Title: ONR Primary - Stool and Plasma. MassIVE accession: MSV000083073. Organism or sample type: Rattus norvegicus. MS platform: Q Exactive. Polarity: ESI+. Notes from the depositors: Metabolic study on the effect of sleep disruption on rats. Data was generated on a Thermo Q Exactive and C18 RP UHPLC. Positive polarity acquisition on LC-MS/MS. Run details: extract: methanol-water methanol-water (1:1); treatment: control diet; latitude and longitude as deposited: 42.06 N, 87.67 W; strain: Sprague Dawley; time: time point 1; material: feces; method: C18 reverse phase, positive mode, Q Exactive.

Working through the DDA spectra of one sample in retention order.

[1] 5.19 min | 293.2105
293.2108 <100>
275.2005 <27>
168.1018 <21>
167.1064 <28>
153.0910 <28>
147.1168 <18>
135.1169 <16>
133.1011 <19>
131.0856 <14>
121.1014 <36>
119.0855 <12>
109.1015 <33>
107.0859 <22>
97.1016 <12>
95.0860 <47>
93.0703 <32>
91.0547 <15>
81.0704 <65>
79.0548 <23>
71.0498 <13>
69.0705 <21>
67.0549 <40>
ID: Composition C18H29O3+; not identified further. Class: Fatty Acyls. Estimated probability 1.00.
Peak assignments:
  67.0549 C5H7+
  69.0705 C5H9+
  71.0498 C4H7O+
  79.0548 C6H7+
  81.0704 C6H9+
  91.0547 C7H7+
  93.0703 C7H9+
  95.0860 C7H11+ (loss of C11H18O3)
  97.1016 C7H13+ (loss of C11H16O3)
  107.0859 C8H11+ (loss of C10H18O3)
  109.1015 C8H13+ (loss of C10H16O3)
  119.0855 C9H11+ (loss of C9H18O3)
  121.1014 C9H13+ (loss of C9H16O3)
  131.0856 C10H11+ (loss of C8H18O3)
  133.1011 C10H13+ (loss of C8H16O3)
  135.1169 C10H15+ (loss of C8H14O3)
  147.1168 C11H15+ (loss of C7H14O3)
  153.0910 C9H13O2+ (loss of C9H16O)
  167.1064 C10H15O2+ (loss of C8H14O)
  275.2005 C18H27O2+ (loss of H2O)
  293.2108 C18H29O3+ precursor

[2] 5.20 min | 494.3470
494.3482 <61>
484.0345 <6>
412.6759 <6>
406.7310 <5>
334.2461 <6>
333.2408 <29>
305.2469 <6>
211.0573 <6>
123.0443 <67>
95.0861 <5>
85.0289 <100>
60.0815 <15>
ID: Level 3: CAR 21:4;O2 | C28H47NO6 | [M+H]+.
Peak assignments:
  60.0815 C3H10N+
  85.0289 C4H5O2+
  95.0861 C7H11+
  123.0443 C7H7O2+
  494.3482 C28H48NO6+ precursor

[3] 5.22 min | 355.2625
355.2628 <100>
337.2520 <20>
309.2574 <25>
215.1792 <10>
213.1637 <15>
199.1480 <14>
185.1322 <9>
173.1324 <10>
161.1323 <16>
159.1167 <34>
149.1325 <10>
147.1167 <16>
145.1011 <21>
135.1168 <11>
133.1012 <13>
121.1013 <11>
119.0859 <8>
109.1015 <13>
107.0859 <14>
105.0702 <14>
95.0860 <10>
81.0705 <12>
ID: [M+H-2H2O]+ of 12-Ketolithocholic acid (C24H38O4); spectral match. CC(CCC(=O)O)C1CCC2C3CCC4CC(O)CCC4(C)C3CC(=O)C12C The isomer CC(C=CC(=O)O)C1CCC2C3CCC4CC(O)CCC4(C)C3CC(O)C12C fits about as well. Belongs to Lipids and lipid-like molecules / Steroids and steroid derivatives.
Peak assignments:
  95.0860 C7H11+
  105.0702 C8H9+
  107.0859 C8H11+
  109.1015 C8H13+
  119.0859 C9H11+
  121.1013 C9H13+
  133.1012 C10H13+
  135.1168 C10H15+
  145.1011 C11H13+
  147.1167 C11H15+
  149.1325 C11H17+
  159.1167 C12H15+ (loss of C12H20O2)
  161.1323 C12H17+ (loss of C12H18O2)
  173.1324 C13H17+ (loss of C11H18O2)
  185.1322 C14H17+ (loss of C10H18O2)
  199.1480 C15H19+ (loss of C9H16O2)
  213.1637 C16H21+ (loss of C8H14O2)
  215.1792 C16H23+ (loss of C8H12O2)
  309.2574 C23H33+ (loss of CH2O2)
  337.2520 C24H33O+ (loss of H2O)
  355.2628 C24H35O2+ precursor

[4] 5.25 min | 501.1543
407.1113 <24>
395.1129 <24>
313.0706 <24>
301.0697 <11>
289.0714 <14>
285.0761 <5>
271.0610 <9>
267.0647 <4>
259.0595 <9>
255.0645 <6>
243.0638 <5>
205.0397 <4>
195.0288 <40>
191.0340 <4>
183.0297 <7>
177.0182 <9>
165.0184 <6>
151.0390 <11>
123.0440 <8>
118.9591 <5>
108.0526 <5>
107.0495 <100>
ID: C29H25O8+; most likely C29H24O8 as [M+H]+. No structure assigned. Class: Diarylheptanoids. Estimated probability 0.97.
Peak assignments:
  107.0495 C7H7O+
  123.0440 C7H7O2+
  151.0390 C8H7O3+
  165.0184 C8H5O4+
  177.0182 C9H5O4+
  183.0297 C8H7O5+
  191.0340 C10H7O4+
  195.0288 C9H7O5+
  267.0647 C16H11O4+
  271.0610 C15H11O5+
  285.0761 C16H13O5+
  289.0714 C15H13O6+
  313.0706 C17H13O6+ (loss of C12H12O2)
  395.1129 C22H19O7+ (loss of C7H6O)
Chance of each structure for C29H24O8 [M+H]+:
  gericudranin D, O=C1c2c(O)c(Cc3ccc(O)cc3)c(O)c(Cc3ccc(O)cc3)c2OC(c2ccc(O)cc2)C1O (13%)
  something else (87%)

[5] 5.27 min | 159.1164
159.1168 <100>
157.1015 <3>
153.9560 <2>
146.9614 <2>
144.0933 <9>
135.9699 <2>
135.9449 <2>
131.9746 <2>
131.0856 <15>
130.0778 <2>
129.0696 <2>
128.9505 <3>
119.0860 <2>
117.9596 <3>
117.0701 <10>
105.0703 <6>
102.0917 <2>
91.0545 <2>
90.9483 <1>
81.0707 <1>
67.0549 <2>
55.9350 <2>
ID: Composition C12H15+; not identified further. May be an in-source fragment. Estimated probability 1.00.
Peak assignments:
  67.0549 C5H7+ (loss of C7H8)
  81.0707 C6H9+ (loss of C6H6)
  91.0545 C7H7+ (loss of C5H8)
  105.0703 C8H9+ (loss of C4H6)
  117.0701 C9H9+ (loss of C3H6)
  119.0860 C9H11+ (loss of C3H4)
  129.0696 C10H9+ (loss of C2H6)
  130.0778 C10H10+•
  131.0856 C10H11+ (loss of C2H4)
  144.0933 C11H12+•
  159.1168 C12H15+ precursor

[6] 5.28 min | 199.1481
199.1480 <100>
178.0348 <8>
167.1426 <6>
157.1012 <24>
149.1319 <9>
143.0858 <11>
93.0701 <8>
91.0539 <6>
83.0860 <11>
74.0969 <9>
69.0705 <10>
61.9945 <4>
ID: Composition C15H19+; not identified further. May be an in-source fragment. Estimated probability 0.99.
Peak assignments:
  69.0705 C5H9+ (loss of C10H10)
  83.0860 C6H11+ (loss of C9H8)
  91.0539 C7H7+ (loss of C8H12)
  93.0701 C7H9+ (loss of C8H10)
  143.0858 C11H11+ (loss of C4H8)
  149.1319 C11H17+ (loss of C4H2)
  157.1012 C12H13+ (loss of C3H6)
  199.1480 C15H19+ precursor

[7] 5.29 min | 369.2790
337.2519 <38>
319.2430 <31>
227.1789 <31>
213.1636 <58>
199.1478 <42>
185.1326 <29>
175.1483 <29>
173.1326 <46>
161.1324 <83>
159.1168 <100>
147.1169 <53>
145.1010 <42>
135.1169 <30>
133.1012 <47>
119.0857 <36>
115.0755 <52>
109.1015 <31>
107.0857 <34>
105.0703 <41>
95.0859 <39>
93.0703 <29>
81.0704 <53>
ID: Composition C25H37O2+; not identified further. Class: Steroids and steroid derivatives. Estimated probability 1.00.
Peak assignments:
  81.0704 C6H9+
  93.0703 C7H9+
  95.0859 C7H11+
  105.0703 C8H9+
  107.0857 C8H11+
  109.1015 C8H13+
  115.0755 C6H11O2+
  119.0857 C9H11+
  133.1012 C10H13+
  135.1169 C10H15+
  145.1010 C11H13+
  147.1169 C11H15+
  159.1168 C12H15+
  161.1324 C12H17+
  173.1326 C13H17+ (loss of C12H20O2)
  175.1483 C13H19+ (loss of C12H18O2)
  185.1326 C14H17+ (loss of C11H20O2)
  199.1478 C15H19+ (loss of C10H18O2)
  213.1636 C16H21+ (loss of C9H16O2)
  227.1789 C17H23+ (loss of C8H14O2)
  319.2430 C24H31+ (loss of CH6O2)

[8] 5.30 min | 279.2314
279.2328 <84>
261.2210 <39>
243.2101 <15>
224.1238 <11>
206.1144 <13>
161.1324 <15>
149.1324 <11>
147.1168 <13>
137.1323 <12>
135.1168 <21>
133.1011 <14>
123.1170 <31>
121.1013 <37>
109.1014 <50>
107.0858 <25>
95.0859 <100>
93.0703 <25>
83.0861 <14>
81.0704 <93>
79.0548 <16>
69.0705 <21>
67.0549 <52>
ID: Composition C18H31O2+; not identified further. Class: Fatty Acyls. Estimated probability 1.00.
Peak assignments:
  67.0549 C5H7+
  69.0705 C5H9+
  79.0548 C6H7+
  81.0704 C6H9+ (loss of C12H22O2)
  83.0861 C6H11+ (loss of C12H20O2)
  93.0703 C7H9+ (loss of C11H22O2)
  95.0859 C7H11+ (loss of C11H20O2)
  107.0858 C8H11+ (loss of C10H20O2)
  109.1014 C8H13+ (loss of C10H18O2)
  121.1013 C9H13+ (loss of C9H18O2)
  123.1170 C9H15+ (loss of C9H16O2)
  133.1011 C10H13+ (loss of C8H18O2)
  135.1168 C10H15+ (loss of C8H16O2)
  137.1323 C10H17+ (loss of C8H14O2)
  147.1168 C11H15+ (loss of C7H16O2)
  149.1324 C11H17+ (loss of C7H14O2)
  161.1324 C12H17+ (loss of C6H14O2)
  261.2210 C18H29O+ (loss of H2O)
  279.2328 C18H31O2+ precursor

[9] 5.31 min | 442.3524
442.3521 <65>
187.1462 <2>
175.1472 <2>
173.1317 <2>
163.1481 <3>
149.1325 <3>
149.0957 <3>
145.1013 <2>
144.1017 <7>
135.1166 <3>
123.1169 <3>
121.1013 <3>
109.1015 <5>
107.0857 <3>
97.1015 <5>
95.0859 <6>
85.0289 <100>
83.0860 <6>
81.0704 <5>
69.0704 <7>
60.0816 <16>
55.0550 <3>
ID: [M+H]+ of CAR 18:1;O, C25H47NO5 (rule-based lipid annotation).
Peak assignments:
  60.0816 C3H10N+
  69.0704 C5H9+
  81.0704 C6H9+
  83.0860 C6H11+
  85.0289 C4H5O2+
  95.0859 C7H11+
  97.1015 C7H13+
  109.1015 C8H13+
  144.1017 C7H14NO2+
  442.3521 C25H48NO5+ precursor

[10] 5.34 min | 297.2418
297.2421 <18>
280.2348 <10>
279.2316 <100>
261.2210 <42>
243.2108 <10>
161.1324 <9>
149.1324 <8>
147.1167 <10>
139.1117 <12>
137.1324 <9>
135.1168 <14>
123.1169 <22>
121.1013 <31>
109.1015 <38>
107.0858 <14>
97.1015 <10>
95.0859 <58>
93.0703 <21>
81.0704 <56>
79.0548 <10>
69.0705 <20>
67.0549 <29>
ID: Composition C18H33O3+; not identified further. Estimated probability 1.00.
Peak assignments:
  67.0549 C5H7+
  69.0705 C5H9+
  79.0548 C6H7+
  81.0704 C6H9+
  93.0703 C7H9+
  95.0859 C7H11+
  97.1015 C7H13+
  107.0858 C8H11+ (loss of C10H22O3)
  109.1015 C8H13+ (loss of C10H20O3)
  121.1013 C9H13+ (loss of C9H20O3)
  123.1169 C9H15+ (loss of C9H18O3)
  135.1168 C10H15+ (loss of C8H18O3)
  137.1324 C10H17+ (loss of C8H16O3)
  139.1117 C9H15O+ (loss of C9H18O2)
  147.1167 C11H15+ (loss of C7H18O3)
  149.1324 C11H17+ (loss of C7H16O3)
  161.1324 C12H17+ (loss of C6H16O3)
  243.2108 C18H27+ (loss of 3 H2O)
  261.2210 C18H29O+ (loss of 2 H2O)
  279.2316 C18H31O2+ (loss of H2O)
  297.2421 C18H33O3+ precursor

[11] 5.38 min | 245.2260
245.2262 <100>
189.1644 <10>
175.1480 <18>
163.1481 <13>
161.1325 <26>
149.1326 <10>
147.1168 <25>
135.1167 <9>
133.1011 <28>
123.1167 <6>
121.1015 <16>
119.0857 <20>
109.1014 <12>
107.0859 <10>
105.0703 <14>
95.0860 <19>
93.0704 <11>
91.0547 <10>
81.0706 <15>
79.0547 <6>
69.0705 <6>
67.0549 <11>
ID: Composition C18H29+; not identified further. Estimated probability 1.00.
Peak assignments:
  67.0549 C5H7+ (loss of C13H22)
  69.0705 C5H9+ (loss of C13H20)
  79.0547 C6H7+ (loss of C12H22)
  81.0706 C6H9+ (loss of C12H20)
  91.0547 C7H7+ (loss of C11H22)
  93.0704 C7H9+ (loss of C11H20)
  95.0860 C7H11+ (loss of C11H18)
  105.0703 C8H9+ (loss of C10H20)
  107.0859 C8H11+ (loss of C10H18)
  109.1014 C8H13+ (loss of C10H16)
  119.0857 C9H11+ (loss of C9H18)
  121.1015 C9H13+ (loss of C9H16)
  123.1167 C9H15+ (loss of C9H14)
  133.1011 C10H13+ (loss of C8H16)
  135.1167 C10H15+ (loss of C8H14)
  147.1168 C11H15+ (loss of C7H14)
  149.1326 C11H17+ (loss of C7H12)
  161.1325 C12H17+ (loss of C6H12)
  163.1481 C12H19+ (loss of C6H10)
  175.1480 C13H19+ (loss of C5H10)
  189.1644 C14H21+ (loss of C4H8)
  245.2262 C18H29+ precursor

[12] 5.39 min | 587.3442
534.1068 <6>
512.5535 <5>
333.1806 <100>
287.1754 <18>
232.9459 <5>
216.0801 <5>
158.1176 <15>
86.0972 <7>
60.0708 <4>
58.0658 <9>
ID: Unassigned.

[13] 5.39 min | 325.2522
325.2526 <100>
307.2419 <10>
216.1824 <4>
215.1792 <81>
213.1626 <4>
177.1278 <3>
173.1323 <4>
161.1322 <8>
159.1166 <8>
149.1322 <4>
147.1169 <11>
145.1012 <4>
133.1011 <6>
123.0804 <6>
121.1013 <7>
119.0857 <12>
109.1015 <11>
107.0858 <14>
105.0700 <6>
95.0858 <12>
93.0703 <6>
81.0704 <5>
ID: Composition C23H33O+; not identified further. Estimated probability 0.99.
Peak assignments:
  81.0704 C6H9+
  93.0703 C7H9+
  95.0858 C7H11+
  105.0700 C8H9+
  107.0858 C8H11+
  109.1015 C8H13+
  119.0857 C9H11+
  121.1013 C9H13+
  123.0804 C8H11O+
  133.1011 C10H13+ (loss of C13H20O)
  145.1012 C11H13+ (loss of C12H20O)
  147.1169 C11H15+ (loss of C12H18O)
  149.1322 C11H17+ (loss of C12H16O)
  159.1166 C12H15+ (loss of C11H18O)
  161.1322 C12H17+ (loss of C11H16O)
  173.1323 C13H17+ (loss of C10H16O)
  177.1278 C12H17O+ (loss of C11H16)
  215.1792 C16H23+ (loss of C7H10O)
  307.2419 C23H31+ (loss of H2O)
  325.2526 C23H33O+ precursor

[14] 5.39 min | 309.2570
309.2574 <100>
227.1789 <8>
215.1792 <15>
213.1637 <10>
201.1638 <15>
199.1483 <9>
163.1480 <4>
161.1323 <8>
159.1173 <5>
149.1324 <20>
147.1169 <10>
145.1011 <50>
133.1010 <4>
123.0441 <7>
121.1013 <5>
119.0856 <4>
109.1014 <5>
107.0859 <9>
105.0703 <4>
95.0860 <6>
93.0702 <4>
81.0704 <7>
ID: Composition C23H33+; not identified further. May be an in-source fragment. Estimated probability 0.96.
Peak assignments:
  81.0704 C6H9+
  93.0702 C7H9+
  95.0860 C7H11+
  105.0703 C8H9+
  107.0859 C8H11+
  109.1014 C8H13+
  119.0856 C9H11+ (loss of C14H22)
  121.1013 C9H13+ (loss of C14H20)
  133.1010 C10H13+ (loss of C13H20)
  145.1011 C11H13+ (loss of C12H20)
  147.1169 C11H15+ (loss of C12H18)
  149.1324 C11H17+ (loss of C12H16)
  159.1173 C12H15+ (loss of C11H18)
  161.1323 C12H17+ (loss of C11H16)
  163.1480 C12H19+ (loss of C11H14)
  199.1483 C15H19+ (loss of C8H14)
  201.1638 C15H21+ (loss of C8H12)
  213.1637 C16H21+ (loss of C7H12)
  215.1792 C16H23+ (loss of C7H10)
  227.1789 C17H23+ (loss of C6H10)
  309.2574 C23H33+ precursor

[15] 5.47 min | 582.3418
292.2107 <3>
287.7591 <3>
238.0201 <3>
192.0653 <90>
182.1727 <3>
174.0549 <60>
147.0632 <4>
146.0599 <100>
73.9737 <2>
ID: Composition C34H48NO7+; not identified further. Class: Steroids and steroid derivatives. Estimated probability 0.98.
Peak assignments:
  146.0599 C9H8NO+
  174.0549 C10H8NO2+
  192.0653 C10H10NO3+

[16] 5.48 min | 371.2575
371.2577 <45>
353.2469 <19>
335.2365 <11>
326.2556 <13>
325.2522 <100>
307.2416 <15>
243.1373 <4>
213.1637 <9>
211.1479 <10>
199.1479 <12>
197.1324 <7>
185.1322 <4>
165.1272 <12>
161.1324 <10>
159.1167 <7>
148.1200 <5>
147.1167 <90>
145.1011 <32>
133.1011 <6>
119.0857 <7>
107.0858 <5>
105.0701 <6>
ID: Composition C24H35O3+; not identified further. Class: Steroids and steroid derivatives. Estimated probability 1.00.
Peak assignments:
  105.0701 C8H9+
  107.0858 C8H11+
  119.0857 C9H11+
  133.1011 C10H13+
  145.1011 C11H13+
  147.1167 C11H15+
  159.1167 C12H15+
  161.1324 C12H17+
  165.1272 C11H17O+
  197.1324 C15H17+ (loss of C9H18O3)
  199.1479 C15H19+ (loss of C9H16O3)
  211.1479 C16H19+ (loss of C8H16O3)
  213.1637 C16H21+ (loss of C8H14O3)
  307.2416 C23H31+ (loss of CH2O2 + H2O)
  325.2522 C23H33O+ (loss of CH2O2)
  335.2365 C24H31O+ (loss of 2 H2O)
  353.2469 C24H33O2+ (loss of H2O)
  371.2577 C24H35O3+ precursor

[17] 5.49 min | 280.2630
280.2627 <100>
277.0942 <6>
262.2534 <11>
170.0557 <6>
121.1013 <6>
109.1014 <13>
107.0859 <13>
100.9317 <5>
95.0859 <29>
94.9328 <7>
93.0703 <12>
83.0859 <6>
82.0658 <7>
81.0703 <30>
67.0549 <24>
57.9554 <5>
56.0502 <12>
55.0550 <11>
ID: Composition C18H34NO+; not identified further. Estimated probability 0.98.
Peak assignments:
  55.0550 C4H7+
  56.0502 C3H6N+
  67.0549 C5H7+
  81.0703 C6H9+ (loss of C12H25NO)
  82.0658 C5H8N+ (loss of C13H26O)
  83.0859 C6H11+ (loss of C12H23NO)
  93.0703 C7H9+ (loss of C11H25NO)
  95.0859 C7H11+ (loss of C11H23NO)
  107.0859 C8H11+ (loss of C10H23NO)
  109.1014 C8H13+ (loss of C10H21NO)
  121.1013 C9H13+ (loss of C9H21NO)
  262.2534 C18H32N+ (loss of H2O)
  280.2627 C18H34NO+ precursor

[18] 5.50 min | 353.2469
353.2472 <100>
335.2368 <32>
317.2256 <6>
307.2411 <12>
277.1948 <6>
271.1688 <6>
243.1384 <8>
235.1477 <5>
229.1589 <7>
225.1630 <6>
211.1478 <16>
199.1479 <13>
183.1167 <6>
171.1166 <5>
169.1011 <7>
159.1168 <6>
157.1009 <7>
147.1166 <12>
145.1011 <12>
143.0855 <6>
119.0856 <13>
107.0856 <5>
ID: Composition C24H33O2+; not identified further. Class: Steroids and steroid derivatives. May be an in-source fragment. Estimated probability 1.00.
Peak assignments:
  107.0856 C8H11+
  119.0856 C9H11+
  143.0855 C11H11+
  145.1011 C11H13+
  147.1166 C11H15+
  157.1009 C12H13+ (loss of C12H20O2)
  159.1168 C12H15+ (loss of C12H18O2)
  169.1011 C13H13+ (loss of C11H20O2)
  171.1166 C13H15+ (loss of C11H18O2)
  183.1167 C14H15+ (loss of C10H18O2)
  199.1479 C15H19+ (loss of C9H14O2)
  211.1478 C16H19+ (loss of C8H14O2)
  229.1589 C16H21O+ (loss of C8H12O)
  235.1477 C18H19+ (loss of C6H14O2)
  243.1384 C16H19O2+ (loss of C8H14)
  271.1688 C18H23O2+ (loss of C6H10)
  277.1948 C21H25+ (loss of C3H8O2)
  335.2368 C24H31O+ (loss of H2O)
  353.2472 C24H33O2+ precursor

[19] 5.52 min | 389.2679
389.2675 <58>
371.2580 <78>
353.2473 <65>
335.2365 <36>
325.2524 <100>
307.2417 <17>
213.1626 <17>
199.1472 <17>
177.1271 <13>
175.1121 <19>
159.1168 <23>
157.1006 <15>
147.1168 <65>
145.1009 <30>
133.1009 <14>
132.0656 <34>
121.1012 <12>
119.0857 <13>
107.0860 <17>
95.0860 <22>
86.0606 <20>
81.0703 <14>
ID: Composition C24H37O4+; not identified further. Class: Steroids and steroid derivatives. Estimated probability 1.00.
Peak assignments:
  81.0703 C6H9+
  95.0860 C7H11+
  107.0860 C8H11+
  119.0857 C9H11+
  121.1012 C9H13+
  133.1009 C10H13+
  145.1009 C11H13+
  147.1168 C11H15+
  157.1006 C12H13+
  159.1168 C12H15+
  175.1121 C12H15O+
  177.1271 C12H17O+
  307.2417 C23H31+ (loss of CH6O4)
  325.2524 C23H33O+ (loss of CH2O2 + H2O)
  335.2365 C24H31O+ (loss of 3 H2O)
  353.2473 C24H33O2+ (loss of 2 H2O)
  371.2580 C24H35O3+ (loss of H2O)
  389.2675 C24H37O4+ precursor

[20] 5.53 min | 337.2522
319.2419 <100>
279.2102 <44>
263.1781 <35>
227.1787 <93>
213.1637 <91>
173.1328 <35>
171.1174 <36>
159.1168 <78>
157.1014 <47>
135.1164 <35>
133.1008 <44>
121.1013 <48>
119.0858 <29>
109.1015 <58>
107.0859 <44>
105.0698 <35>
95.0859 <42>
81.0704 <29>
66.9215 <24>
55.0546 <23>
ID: Composition C24H33O+; not identified further. Class: Steroids and steroid derivatives. Estimated probability 1.00.
Peak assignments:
  55.0546 C4H7+
  81.0704 C6H9+
  95.0859 C7H11+
  105.0698 C8H9+
  107.0859 C8H11+
  109.1015 C8H13+
  119.0858 C9H11+
  121.1013 C9H13+
  133.1008 C10H13+
  135.1164 C10H15+
  157.1014 C12H13+ (loss of C12H20O)
  159.1168 C12H15+ (loss of C12H18O)
  171.1174 C13H15+ (loss of C11H18O)
  173.1328 C13H17+ (loss of C11H16O)
  213.1637 C16H21+ (loss of C8H12O)
  279.2102 C21H27+ (loss of C3H6O)
  319.2419 C24H31+ (loss of H2O)

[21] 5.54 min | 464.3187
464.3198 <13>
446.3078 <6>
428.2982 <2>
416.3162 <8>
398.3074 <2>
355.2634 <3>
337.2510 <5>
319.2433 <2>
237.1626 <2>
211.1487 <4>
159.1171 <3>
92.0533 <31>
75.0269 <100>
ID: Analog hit: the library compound | CSCCNC1CCC2(C)C(C1)CC(O)C1C2CC(O)C2(C)C(C(C)CCC(=O)O)CCC12 | [M+H]+ | delta -18.0106 | -H2O. That gives C27H46NO3S+. The scaffold is a hypothesis.
Peak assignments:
  75.0269 C3H7S+
  92.0533 C3H10NS+
  159.1171 C12H15+
  211.1487 C16H19+
  319.2433 C24H31+ (loss of C3H15NO3S)
  355.2634 C24H35O2+ (loss of C3H11NOS)
  428.2982 C27H42NOS+ (loss of 2 H2O)
  464.3198 C27H46NO3S+ precursor

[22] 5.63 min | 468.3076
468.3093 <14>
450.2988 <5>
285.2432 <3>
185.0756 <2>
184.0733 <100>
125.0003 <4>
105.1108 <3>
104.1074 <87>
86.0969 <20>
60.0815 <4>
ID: Lipid: LPC 14:0 (C22H46NO7P, [M+H]+).
Peak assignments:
  60.0815 C3H10N+
  86.0969 C5H12N+
  104.1074 C5H14NO+
  125.0003 C2H6O4P+
  184.0733 C5H15NO4P+
  450.2988 C22H45NO6P+ (loss of H2O)
  468.3093 C22H47NO7P+ precursor

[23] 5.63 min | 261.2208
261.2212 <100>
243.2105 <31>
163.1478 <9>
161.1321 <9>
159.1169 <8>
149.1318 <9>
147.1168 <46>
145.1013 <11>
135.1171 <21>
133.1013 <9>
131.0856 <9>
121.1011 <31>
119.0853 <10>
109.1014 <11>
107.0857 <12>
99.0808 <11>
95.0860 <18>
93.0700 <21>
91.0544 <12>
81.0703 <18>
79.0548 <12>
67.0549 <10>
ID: Composition C18H29O+; not identified further. Estimated probability 1.00.
Peak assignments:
  67.0549 C5H7+ (loss of C13H22O)
  79.0548 C6H7+ (loss of C12H22O)
  81.0703 C6H9+ (loss of C12H20O)
  91.0544 C7H7+ (loss of C11H22O)
  93.0700 C7H9+ (loss of C11H20O)
  95.0860 C7H11+ (loss of C11H18O)
  99.0808 C6H11O+ (loss of C12H18)
  107.0857 C8H11+ (loss of C10H18O)
  109.1014 C8H13+ (loss of C10H16O)
  119.0853 C9H11+ (loss of C9H18O)
  121.1011 C9H13+ (loss of C9H16O)
  131.0856 C10H11+ (loss of C8H18O)
  133.1013 C10H13+ (loss of C8H16O)
  135.1171 C10H15+ (loss of C8H14O)
  145.1013 C11H13+ (loss of C7H16O)
  147.1168 C11H15+ (loss of C7H14O)
  149.1318 C11H17+ (loss of C7H12O)
  159.1169 C12H15+ (loss of C6H14O)
  161.1321 C12H17+ (loss of C6H12O)
  163.1478 C12H19+ (loss of C6H10O)
  243.2105 C18H27+ (loss of H2O)
  261.2212 C18H29O+ precursor

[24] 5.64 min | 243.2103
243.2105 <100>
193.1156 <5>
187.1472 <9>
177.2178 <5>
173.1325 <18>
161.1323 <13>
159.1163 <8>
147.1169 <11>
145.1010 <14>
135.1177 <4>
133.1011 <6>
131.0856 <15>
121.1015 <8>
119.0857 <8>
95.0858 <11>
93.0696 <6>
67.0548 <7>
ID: Composition C18H27+; not identified further. Estimated probability 1.00.
Peak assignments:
  67.0548 C5H7+ (loss of C13H20)
  93.0696 C7H9+ (loss of C11H18)
  95.0858 C7H11+ (loss of C11H16)
  119.0857 C9H11+ (loss of C9H16)
  121.1015 C9H13+ (loss of C9H14)
  131.0856 C10H11+ (loss of C8H16)
  133.1011 C10H13+ (loss of C8H14)
  135.1177 C10H15+ (loss of C8H12)
  145.1010 C11H13+ (loss of C7H14)
  147.1169 C11H15+ (loss of C7H12)
  159.1163 C12H15+ (loss of C6H12)
  161.1323 C12H17+ (loss of C6H10)
  173.1325 C13H17+ (loss of C5H10)
  243.2105 C18H27+ precursor

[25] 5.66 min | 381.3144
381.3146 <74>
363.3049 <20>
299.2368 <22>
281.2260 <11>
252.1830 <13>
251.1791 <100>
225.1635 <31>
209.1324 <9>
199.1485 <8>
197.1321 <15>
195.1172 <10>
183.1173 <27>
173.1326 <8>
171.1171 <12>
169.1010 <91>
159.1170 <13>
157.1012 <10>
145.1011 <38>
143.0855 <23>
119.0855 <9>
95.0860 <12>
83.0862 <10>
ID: Composition C27H41O+; not identified further. Estimated probability 0.99.
Peak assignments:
  83.0862 C6H11+
  95.0860 C7H11+
  119.0855 C9H11+
  143.0855 C11H11+
  145.1011 C11H13+
  157.1012 C12H13+
  159.1170 C12H15+
  169.1010 C13H13+
  171.1171 C13H15+
  173.1326 C13H17+
  183.1173 C14H15+ (loss of C13H26O)
  195.1172 C15H15+ (loss of C12H26O)
  197.1321 C15H17+ (loss of C12H24O)
  199.1485 C15H19+ (loss of C12H22O)
  209.1324 C16H17+ (loss of C11H24O)
  225.1635 C17H21+ (loss of C10H20O)
  251.1791 C19H23+ (loss of C8H18O)
  281.2260 C21H29+ (loss of C6H12O)
  299.2368 C21H31O+ (loss of C6H10)
  363.3049 C27H39+ (loss of H2O)
  381.3146 C27H41O+ precursor
